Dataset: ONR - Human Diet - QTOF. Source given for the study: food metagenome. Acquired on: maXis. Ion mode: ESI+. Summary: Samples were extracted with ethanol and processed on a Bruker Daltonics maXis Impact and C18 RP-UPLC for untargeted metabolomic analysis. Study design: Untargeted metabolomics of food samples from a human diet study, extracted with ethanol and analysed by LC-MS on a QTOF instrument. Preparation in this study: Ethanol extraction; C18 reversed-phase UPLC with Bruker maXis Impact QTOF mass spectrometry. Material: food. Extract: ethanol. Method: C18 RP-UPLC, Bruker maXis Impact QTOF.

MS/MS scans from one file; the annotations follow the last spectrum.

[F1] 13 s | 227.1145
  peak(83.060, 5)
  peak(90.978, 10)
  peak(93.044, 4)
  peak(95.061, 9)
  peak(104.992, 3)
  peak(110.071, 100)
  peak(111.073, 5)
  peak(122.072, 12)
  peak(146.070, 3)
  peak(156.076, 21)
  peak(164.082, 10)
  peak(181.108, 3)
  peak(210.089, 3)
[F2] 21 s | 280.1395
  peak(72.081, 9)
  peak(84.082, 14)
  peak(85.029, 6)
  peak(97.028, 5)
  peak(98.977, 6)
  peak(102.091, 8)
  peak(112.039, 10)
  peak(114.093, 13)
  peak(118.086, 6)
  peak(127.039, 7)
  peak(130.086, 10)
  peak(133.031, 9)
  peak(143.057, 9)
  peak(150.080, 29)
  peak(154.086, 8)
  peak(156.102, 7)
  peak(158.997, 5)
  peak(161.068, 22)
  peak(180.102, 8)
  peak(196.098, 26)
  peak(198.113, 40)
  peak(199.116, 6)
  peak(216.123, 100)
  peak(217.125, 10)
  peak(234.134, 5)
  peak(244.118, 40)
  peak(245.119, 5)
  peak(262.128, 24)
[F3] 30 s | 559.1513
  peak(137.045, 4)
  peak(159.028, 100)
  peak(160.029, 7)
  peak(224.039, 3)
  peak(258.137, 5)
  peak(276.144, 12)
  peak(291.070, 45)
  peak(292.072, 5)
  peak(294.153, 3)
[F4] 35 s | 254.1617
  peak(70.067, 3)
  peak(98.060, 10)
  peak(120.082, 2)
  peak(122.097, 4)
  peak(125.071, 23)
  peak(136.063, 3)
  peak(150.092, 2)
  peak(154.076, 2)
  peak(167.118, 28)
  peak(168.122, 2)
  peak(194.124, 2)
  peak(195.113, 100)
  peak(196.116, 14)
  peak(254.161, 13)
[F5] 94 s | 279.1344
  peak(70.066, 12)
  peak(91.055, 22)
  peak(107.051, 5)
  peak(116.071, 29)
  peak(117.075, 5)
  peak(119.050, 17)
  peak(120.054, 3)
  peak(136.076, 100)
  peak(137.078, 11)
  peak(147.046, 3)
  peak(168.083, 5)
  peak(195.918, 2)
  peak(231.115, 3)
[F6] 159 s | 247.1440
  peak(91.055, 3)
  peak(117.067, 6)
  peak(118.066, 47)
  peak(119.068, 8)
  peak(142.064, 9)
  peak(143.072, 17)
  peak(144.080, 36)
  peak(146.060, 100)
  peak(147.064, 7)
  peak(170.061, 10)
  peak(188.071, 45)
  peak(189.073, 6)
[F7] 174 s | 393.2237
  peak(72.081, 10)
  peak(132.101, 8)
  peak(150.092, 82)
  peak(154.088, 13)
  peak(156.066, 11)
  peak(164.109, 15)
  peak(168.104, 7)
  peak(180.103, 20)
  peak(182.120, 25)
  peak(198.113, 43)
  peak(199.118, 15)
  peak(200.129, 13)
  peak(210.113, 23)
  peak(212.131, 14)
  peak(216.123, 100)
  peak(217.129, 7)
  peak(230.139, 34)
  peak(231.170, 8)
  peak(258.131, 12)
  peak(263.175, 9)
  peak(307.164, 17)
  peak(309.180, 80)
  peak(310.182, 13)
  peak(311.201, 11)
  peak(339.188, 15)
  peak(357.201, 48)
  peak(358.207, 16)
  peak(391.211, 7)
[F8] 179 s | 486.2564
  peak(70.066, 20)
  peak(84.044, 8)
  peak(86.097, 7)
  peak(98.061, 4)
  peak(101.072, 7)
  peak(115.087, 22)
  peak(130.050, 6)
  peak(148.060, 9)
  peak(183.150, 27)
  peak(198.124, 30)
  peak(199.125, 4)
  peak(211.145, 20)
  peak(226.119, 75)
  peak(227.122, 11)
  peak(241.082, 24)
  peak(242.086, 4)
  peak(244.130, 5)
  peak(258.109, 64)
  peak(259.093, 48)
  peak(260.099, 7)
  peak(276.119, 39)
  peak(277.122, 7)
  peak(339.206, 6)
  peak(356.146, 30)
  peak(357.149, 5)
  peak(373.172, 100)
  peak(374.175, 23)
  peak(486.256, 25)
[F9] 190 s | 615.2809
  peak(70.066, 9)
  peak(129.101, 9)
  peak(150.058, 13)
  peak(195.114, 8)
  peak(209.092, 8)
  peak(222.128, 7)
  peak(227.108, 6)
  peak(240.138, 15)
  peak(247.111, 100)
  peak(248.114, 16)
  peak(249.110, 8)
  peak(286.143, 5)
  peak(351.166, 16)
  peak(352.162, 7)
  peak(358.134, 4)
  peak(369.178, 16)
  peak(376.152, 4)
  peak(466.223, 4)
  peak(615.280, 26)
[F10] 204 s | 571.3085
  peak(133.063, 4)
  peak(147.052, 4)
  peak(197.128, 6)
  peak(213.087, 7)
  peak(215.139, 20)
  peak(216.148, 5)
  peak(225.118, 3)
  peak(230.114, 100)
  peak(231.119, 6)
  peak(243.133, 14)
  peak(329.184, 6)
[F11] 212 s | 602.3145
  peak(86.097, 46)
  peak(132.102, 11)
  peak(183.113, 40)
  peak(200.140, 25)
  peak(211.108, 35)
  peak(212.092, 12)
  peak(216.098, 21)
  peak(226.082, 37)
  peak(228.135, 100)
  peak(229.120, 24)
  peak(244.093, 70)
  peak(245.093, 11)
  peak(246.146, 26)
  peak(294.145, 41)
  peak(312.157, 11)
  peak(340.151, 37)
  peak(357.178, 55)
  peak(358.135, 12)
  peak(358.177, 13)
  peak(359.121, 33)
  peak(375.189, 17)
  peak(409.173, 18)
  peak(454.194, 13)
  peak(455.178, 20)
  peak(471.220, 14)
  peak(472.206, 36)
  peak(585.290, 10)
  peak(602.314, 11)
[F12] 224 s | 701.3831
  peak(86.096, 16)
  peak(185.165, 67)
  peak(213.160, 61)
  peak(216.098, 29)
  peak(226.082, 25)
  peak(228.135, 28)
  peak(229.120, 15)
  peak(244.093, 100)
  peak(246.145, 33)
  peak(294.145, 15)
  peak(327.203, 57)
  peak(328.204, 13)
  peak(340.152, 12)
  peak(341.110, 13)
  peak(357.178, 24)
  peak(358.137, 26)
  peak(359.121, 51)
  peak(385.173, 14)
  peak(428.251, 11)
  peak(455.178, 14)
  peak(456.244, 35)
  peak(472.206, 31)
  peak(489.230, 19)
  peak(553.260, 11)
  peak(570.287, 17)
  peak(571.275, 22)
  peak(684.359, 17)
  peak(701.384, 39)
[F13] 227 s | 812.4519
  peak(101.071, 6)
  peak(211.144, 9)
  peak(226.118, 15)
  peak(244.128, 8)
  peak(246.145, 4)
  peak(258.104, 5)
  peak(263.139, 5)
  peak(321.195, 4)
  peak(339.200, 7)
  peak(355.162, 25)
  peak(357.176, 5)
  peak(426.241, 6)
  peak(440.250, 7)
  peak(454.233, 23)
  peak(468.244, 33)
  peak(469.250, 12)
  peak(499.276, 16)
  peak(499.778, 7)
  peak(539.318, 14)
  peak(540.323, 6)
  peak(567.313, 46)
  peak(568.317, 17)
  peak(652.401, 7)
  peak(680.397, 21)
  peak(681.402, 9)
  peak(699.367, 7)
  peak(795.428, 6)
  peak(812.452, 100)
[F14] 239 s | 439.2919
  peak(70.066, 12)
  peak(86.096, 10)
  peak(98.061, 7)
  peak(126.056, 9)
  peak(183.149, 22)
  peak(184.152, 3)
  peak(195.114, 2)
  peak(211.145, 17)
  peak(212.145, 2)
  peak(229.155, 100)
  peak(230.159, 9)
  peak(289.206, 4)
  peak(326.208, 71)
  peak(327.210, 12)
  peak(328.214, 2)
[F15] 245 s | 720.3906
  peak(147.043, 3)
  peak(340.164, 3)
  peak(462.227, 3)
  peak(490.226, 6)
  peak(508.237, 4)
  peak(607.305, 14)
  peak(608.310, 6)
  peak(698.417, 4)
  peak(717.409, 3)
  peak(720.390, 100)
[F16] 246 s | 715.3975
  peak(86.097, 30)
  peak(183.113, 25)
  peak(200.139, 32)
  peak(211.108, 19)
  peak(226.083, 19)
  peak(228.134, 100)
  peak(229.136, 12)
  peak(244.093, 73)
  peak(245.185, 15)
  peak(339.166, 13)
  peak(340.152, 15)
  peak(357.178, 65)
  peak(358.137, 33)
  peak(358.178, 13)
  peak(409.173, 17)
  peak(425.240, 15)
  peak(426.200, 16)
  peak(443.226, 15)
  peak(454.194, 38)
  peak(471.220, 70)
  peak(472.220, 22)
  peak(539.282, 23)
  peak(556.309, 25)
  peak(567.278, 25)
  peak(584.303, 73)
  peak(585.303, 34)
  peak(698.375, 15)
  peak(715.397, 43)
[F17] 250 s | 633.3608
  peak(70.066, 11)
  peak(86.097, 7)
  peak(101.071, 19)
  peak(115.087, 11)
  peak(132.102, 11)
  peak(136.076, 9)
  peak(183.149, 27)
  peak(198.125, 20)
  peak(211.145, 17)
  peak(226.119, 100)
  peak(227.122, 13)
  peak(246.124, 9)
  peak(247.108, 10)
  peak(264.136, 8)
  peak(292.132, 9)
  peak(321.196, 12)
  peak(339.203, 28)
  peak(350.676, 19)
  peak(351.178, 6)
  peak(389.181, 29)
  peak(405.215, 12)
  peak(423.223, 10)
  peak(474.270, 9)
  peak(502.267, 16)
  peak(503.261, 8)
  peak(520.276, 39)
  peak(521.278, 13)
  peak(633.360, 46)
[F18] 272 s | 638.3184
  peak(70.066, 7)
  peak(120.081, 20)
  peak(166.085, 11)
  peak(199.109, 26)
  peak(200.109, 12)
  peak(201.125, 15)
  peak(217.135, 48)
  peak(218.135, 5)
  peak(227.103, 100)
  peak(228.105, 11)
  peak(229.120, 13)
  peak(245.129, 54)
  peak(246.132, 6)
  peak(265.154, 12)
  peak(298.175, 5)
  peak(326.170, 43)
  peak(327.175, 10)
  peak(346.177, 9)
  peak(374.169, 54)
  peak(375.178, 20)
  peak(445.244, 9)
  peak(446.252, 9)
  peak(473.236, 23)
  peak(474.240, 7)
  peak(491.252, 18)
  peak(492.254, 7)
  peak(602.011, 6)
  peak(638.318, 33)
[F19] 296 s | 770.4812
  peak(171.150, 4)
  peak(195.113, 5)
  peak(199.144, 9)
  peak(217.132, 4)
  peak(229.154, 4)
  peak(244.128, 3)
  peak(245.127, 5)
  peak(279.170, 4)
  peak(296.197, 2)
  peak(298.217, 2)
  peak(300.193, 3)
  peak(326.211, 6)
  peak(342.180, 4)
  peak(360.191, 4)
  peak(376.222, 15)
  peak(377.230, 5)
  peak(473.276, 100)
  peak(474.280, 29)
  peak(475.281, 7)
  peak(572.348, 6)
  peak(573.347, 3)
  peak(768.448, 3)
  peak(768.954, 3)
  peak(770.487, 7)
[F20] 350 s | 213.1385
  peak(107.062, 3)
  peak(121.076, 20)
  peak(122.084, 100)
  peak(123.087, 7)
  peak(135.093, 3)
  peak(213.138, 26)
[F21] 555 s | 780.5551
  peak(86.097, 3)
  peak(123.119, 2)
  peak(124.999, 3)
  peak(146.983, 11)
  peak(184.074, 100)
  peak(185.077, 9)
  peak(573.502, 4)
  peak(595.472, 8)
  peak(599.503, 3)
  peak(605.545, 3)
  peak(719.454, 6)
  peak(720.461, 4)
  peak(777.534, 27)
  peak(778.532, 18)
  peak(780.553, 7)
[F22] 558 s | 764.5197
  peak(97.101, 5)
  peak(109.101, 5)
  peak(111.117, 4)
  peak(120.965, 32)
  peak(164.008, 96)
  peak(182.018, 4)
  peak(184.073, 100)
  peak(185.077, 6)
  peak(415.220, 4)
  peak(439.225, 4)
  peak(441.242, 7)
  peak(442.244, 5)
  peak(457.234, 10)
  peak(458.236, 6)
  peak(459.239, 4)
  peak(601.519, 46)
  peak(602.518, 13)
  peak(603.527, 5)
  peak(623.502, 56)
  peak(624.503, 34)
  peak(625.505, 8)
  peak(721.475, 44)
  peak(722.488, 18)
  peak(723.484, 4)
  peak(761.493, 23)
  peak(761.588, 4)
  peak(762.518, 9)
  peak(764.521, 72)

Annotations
F1 (227.1145): Neutral formula C9H14N4O3 ([M+H]+); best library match Carnosine, SMILES NCCC(=O)NC(Cc1cnc[nH]1)C(=O)O. Compound class: Organic acids and derivatives > Peptidomimetics.
Annotated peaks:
181.108: C8H13N4O+
164.082: C8H10N3O+
156.076: C6H10N3O2+ (piece *NC(Cc1cnc[nH]1)C(=O)O)
122.072: C6H8N3+
110.071: C5H8N3+ histidine immonium
95.061: C5H7N2+
93.044: C5H5N2+
83.060: C4H7N2+ (piece *Cc1cnc[nH]1)
F2 (280.1395): Likely formula C11H21NO7 ([M+H]+, ion C11H22NO7+). Likely class: Carboxylic acids and derivatives.
Annotated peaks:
262.128: C11H20NO6+
244.118: C11H18NO5+
234.134: C10H20NO5+
216.123: C10H18NO4+
198.113: C10H16NO3+
196.098: C10H14NO3+
180.102: C10H14NO2+
156.102: C8H14NO2+
154.086: C8H12NO2+
130.086: C6H12NO2+
127.039: C6H7O3+
118.086: C5H12NO2+
112.039: C5H6NO2+
102.091: C5H12NO+
97.028: C5H5O2+
85.029: C4H5O2+
84.082: C5H10N+
72.081: C4H10N+
Candidates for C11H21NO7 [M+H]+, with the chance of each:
0.22 CC(C)C(NCC(=O)C(O)C(O)C(O)CO)C(=O)O
0.20 N-(1-Deoxy-1-fructosyl)valine, CC(C)C(NCC1(O)OC(CO)C(O)C1O)C(=O)O
0.19 N-(1-deoxy-fructopyranos-1-yl)-valine betaine, CC(C)C(NCC1(O)OCC(O)C(O)C1O)C(=O)O
0.08 CC(C)C(NC(C=O)C(O)C(O)C(O)CO)C(=O)O
0.31 other
F3 (559.1513): Ion formula C20H24N8NaO10+; adduct and structure open. Likely class: Purine nucleosides.
Annotated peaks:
291.070: C10H12N4NaO5+
159.028: C5H4N4NaO+
Candidates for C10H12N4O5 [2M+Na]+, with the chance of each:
0.30 Inosine, O=c1nc[nH]c2c1ncn2C1OC(CO)C(O)C1O
0.70 other
F4 (254.1617): Ion formula C11H20N5O2+; adduct and structure open. Likely class: Carboxylic acids and derivatives.
Annotated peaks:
254.161: precursor
195.113: C10H15N2O2+
167.118: C9H15N2O+
125.071: C6H9N2O+
98.060: C5H8NO+
F5 (279.1344): Likely formula C14H18N2O4 ([M+H]+, ion C14H19N2O4+). Likely class: Carboxylic acids and derivatives.
Annotated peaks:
136.076: C8H10NO+
119.050: C8H7O+
116.071: C5H10NO2+
91.055: C7H7+
70.066: C4H8N+
Candidates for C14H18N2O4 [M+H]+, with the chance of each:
0.30 tyrosyl-proline, NC(Cc1ccc(O)cc1)C(=O)N1CCCC1C(=O)O
0.70 other
F6 (247.1440): Ion formula C14H19N2O2+; adduct and structure open. Likely class: Carboxylic acids and derivatives.
Annotated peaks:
188.071: C11H10NO2+
170.061: C11H8NO+
146.060: C9H8NO+
144.080: C10H10N+
118.066: C8H8N+
117.067: C4H9N2O2+
F7 (393.2237): Likely formula C17H32N2O8 ([M+H]+, ion C17H33N2O8+). Likely class: Carboxylic acids and derivatives.
Annotated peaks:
357.201: C17H29N2O6+
263.175: C15H23N2O2+
231.170: C11H23N2O3+
230.139: C11H20NO4+
216.123: C10H18NO4+
212.131: C14H16N2+•
210.113: C11H16NO3+
200.129: C10H18NO3+
198.113: C10H16NO3+
180.103: C10H14NO2+
156.066: C7H10NO3+
150.092: C9H12NO+
132.101: C6H14NO2+
72.081: C4H10N+
F8 (486.2564): Likely formula C21H35N5O8 ([M+H]+, ion C21H36N5O8+). Likely class: Polypeptides. Confidence 1.00.
Annotated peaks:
486.256: precursor
373.172: C15H25N4O7+
356.146: C15H22N3O7+
276.119: C10H18N3O6+
259.093: C10H15N2O6+
258.109: C10H16N3O5+
244.130: C10H18N3O4+
241.082: C10H13N2O5+
226.119: C10H16N3O3+
211.145: C11H19N2O2+
198.124: C9H16N3O2+
183.150: C10H19N2O+
148.060: C5H10NO4+
130.050: C5H8NO3+
115.087: C5H11N2O+
101.072: C4H9N2O+
86.097: C5H12N+
84.044: C4H6NO+
70.066: C4H8N+
Candidates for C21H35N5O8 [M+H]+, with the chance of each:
0.11 CCC(C)C(N)C(=O)N1CCCC1C(=O)NC(CCC(N)=O)C(=O)NC(CCC(=O)O)C(=O)O (in silico)
0.06 CC(C)CC(N)C(=O)N1CCCC1C(=O)NC(CCC(N)=O)C(=O)NC(CCC(=O)O)C(=O)O (in silico)
0.83 other
F9 (615.2809): Likely formula C26H42N6O9S ([M+H]+, ion C26H43N6O9S+). Likely class: Polypeptides.
Annotated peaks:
615.280: precursor
369.178: C16H25N4O6+
352.162: C15H22N5O5+
249.110: C10H13N6O2+
227.108: C8H15N6S+
209.092: C10H13N2O3+
195.114: C10H15N2O2+
150.058: C5H12NO2S+
70.066: C4H8N+
Candidates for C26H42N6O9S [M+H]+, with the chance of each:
0.23 CSCCC(NC(=O)C1CCCN1C(=O)C(CCC(=O)O)NC(=O)C(CCCCN)NC(=O)C1CCC(=O)N1)C(=O)O (in silico)
0.77 other
F10 (571.3085): Likely formula C25H42N6O9 ([M+H]+, ion C25H43N6O9+). Likely class: Polypeptides. Confidence 0.99.
Annotated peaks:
243.133: C9H17N5O3+•
230.114: C9H16N3O4+
215.139: C10H19N2O3+
213.087: C9H13N2O4+
197.128: C10H17N2O2+
Candidates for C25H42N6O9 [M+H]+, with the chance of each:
0.49 CCC(C)C(NC(=O)C(N)CCC(=O)O)C(=O)NC(C(=O)N1CCCC1C(=O)NC(CC(N)=O)C(=O)O)C(C)C
0.51 other
F11 (602.3145): Likely formula C25H43N7O10 ([M+H]+, ion C25H44N7O10+). Likely class: Carboxylic acids and derivatives. Confidence 0.99.
Annotated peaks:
602.314: precursor
585.290: C25H41N6O10+
471.220: C19H31N6O8+
455.178: C19H27N4O9+
454.194: C19H28N5O8+
409.173: C18H25N4O7+
375.189: C15H27N4O7+
359.121: C13H19N4O8+
358.135: C13H20N5O7+
340.151: C15H22N3O6+
312.157: C15H18N7O+
294.145: C14H20N3O4+
245.093: C13H13N2O3+
244.093: C9H14N3O5+
229.120: C11H13N6+
228.135: C10H18N3O3+
226.082: C9H12N3O4+
216.098: C8H14N3O4+
212.092: C10H14NO4+
211.108: C10H15N2O3+
200.140: C9H18N3O2+
183.113: C9H15N2O2+
132.102: C6H14NO2+
86.097: C5H12N+
F12 (701.3831): Likely formula C30H52N8O11 ([M+H]+, ion C30H53N8O11+). Likely class: Carboxylic acids and derivatives.
Annotated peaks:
701.384: precursor
684.359: C30H50N7O11+
570.287: C24H40N7O9+
489.230: C19H33N6O9+
455.178: C19H27N4O9+
428.251: C19H34N5O6+
340.152: C16H18N7O2+
246.145: C10H20N3O4+
244.093: C9H14N3O5+
229.120: C11H13N6+
228.135: C10H18N3O3+
226.082: C9H12N3O4+
216.098: C8H14N3O4+
213.160: C11H21N2O2+
185.165: C10H21N2O+
86.096: C5H12N+
F13 (812.4519): Unassigned.
F14 (439.2919): Likely formula C22H38N4O5 ([M+H]+, ion C22H39N4O5+). Likely class: Polypeptides.
Annotated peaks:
326.208: C16H28N3O4+
229.155: C11H21N2O3+
211.145: C11H19N2O2+
183.149: C10H19N2O+
98.061: C5H8NO+
86.096: C5H12N+
70.066: C4H8N+
Candidates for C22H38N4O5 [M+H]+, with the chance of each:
0.13 CC(C)CC(N)C(=O)N1CCCC1C(=O)N1CCCC1C(=O)NC(CC(C)C)C(=O)O
0.06 CCC(C)C(N)C(=O)N1CCCC1C(=O)N1CCCC1C(=O)NC(CC(C)C)C(=O)O (in silico)
0.05 CCC(C)C(N)C(=O)N1CCCC1C(=O)N1CCCC1C(=O)NC(C(=O)O)C(C)CC (in silico)
0.04 CCC(C)C(NC(=O)C1CCCN1C(=O)C1CCCN1C(=O)C(N)CC(C)C)C(=O)O (in silico)
0.72 other
F15 (720.3906): Likely formula C32H55N7O10 ([M+Na]+, ion C32H55N7NaO10+). Likely class: Carboxylic acids and derivatives. Another ion of the same compound would help confirm this. Confidence 0.91.
Annotated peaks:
720.390: precursor
607.305: C26H44N6NaO9+
462.227: C25H34O8+•
147.043: C7H5N3O+•
F16 (715.3975): Likely formula C31H54N8O11 ([M+H]+, ion C31H55N8O11+). Confidence 0.99.
Annotated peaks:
715.397: precursor
698.375: C31H52N7O11+
584.303: C25H42N7O9+
567.278: C25H39N6O9+
556.309: C24H42N7O8+
539.282: C24H39N6O8+
471.220: C19H31N6O8+
454.194: C19H28N5O8+
443.226: C18H31N6O7+
426.200: C18H28N5O7+
358.137: C13H20N5O7+
244.093: C9H14N3O5+
228.134: C10H18N3O3+
226.083: C9H12N3O4+
211.108: C10H15N2O3+
200.139: C9H18N3O2+
183.113: C9H15N2O2+
86.097: C5H12N+
F17 (633.3608): Likely formula C31H48N6O8 ([M+H]+, ion C31H49N6O8+). Likely class: Polypeptides. Confidence 0.99.
Annotated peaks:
633.360: precursor
520.276: C25H38N5O7+
503.261: C24H35N6O6+
502.267: C25H36N5O6+
423.223: C20H31N4O6+
405.215: C22H31NO6+•
389.181: C19H25N4O5+
351.178: C15H23N6O4+
339.203: C16H27N4O4+
321.196: C21H25N2O+
247.108: C13H15N2O3+
246.124: C13H16N3O2+
226.119: C10H16N3O3+
211.145: C11H19N2O2+
198.125: C9H16N3O2+
183.149: C10H19N2O+
136.076: C8H10NO+
132.102: C6H14NO2+
115.087: C5H11N2O+
101.071: C4H9N2O+
86.097: C5H12N+
70.066: C4H8N+
Candidates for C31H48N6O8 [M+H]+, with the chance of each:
0.13 CC(C)CC(N)C(=O)N1CCCC1C(=O)NC(CCC(N)=O)C(=O)NC(Cc1ccc(O)cc1)C(=O)NC(CC(C)C)C(=O)O
0.07 CCC(C)C(N)C(=O)N1CCCC1C(=O)NC(CCC(N)=O)C(=O)NC(Cc1ccc(O)cc1)C(=O)NC(C(=O)O)C(C)CC (in silico)
0.04 CCC(C)C(N)C(=O)N1CCCC1C(=O)NC(CCC(N)=O)C(=O)NC(Cc1ccc(O)cc1)C(=O)NC(CC(C)C)C(=O)O (in silico)
0.76 other
F18 (638.3184): Likely formula C33H43N5O8 ([M+H]+, ion C33H44N5O8+).
Annotated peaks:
638.318: precursor
491.252: C24H35N4O7+
473.236: C31H29N4O+
445.244: C23H33N4O5+
375.178: C16H27N2O8+
374.169: C16H26N2O8+•
346.177: C18H24N3O4+
326.170: C15H24N3O5+
298.175: C14H24N3O4+
265.154: C12H19N5O2+•
245.129: C14H17N2O2+
227.103: C10H15N2O4+
201.125: C9H17N2O3+
199.109: C9H15N2O3+
166.085: C7H10N4O+•
120.081: C8H10N+
70.066: C4H8N+
Candidates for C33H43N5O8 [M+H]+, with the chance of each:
0.22 CC(C)C(NC(=O)C(CCC(=O)O)NC(=O)C1CCCN1C(=O)C(N)Cc1ccccc1)C(=O)NC(Cc1ccccc1)C(=O)O (in silico)
0.78 other
F19 (770.4812): Likely formula C40H63N7O8 ([M+H]+, ion C40H64N7O8+). Likely class: Polypeptides. Confidence 0.95.
Annotated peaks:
770.487: precursor
473.276: C25H37N4O5+
377.230: C18H29N6O3+
279.170: C15H23N2O3+
229.154: C11H21N2O3+
199.144: C10H19N2O2+
195.113: C10H15N2O2+
Candidates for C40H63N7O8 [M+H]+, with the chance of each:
0.15 CC(C)CC(NC(=O)C(Cc1ccccc1)NC(=O)C1CCCN1C(=O)C1CCCN1C(=O)C(NC(=O)C(NC(=O)C(N)C(C)C)C(C)C)C(C)C)C(=O)O (in silico)
0.85 other
F20 (213.1385): Likely formula C14H16N2 ([M+H]+, ion C14H17N2+). Confidence 1.00.
Annotated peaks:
213.138: precursor
122.084: C7H10N2+•
121.076: C7H9N2+
Candidates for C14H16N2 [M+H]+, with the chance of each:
0.09 3,5-dimethyl-2-(2-phenylethyl)pyrazine, Cc1cnc(CCc2ccccc2)c(C)n1
0.03 2,5-dimethyl-3-(2-phenylethyl)pyrazine, Cc1cnc(C)c(CCc2ccccc2)n1 (in silico)
0.88 other
F21 (780.5551): Likely formula C44H78NO8P ([M+H]+, ion C44H79NO8P+). Likely class: Glycerophospholipids.
Annotated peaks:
780.553: precursor
184.074: C5H15NO4P+
146.983: C4H4O4P+
F22 (764.5197): Ion formula C41H76NNaO8P+; adduct and structure open. Likely class: Glycerophospholipids.
Annotated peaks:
722.488: C39H72NaO8P+•
623.502: C39H68NaO4+
439.225: C23H36O6P+
182.018: C2H10NNaO5P+
164.008: C2H8NNaO4P+
111.117: C8H15+
109.101: C8H13+
97.101: C7H13+
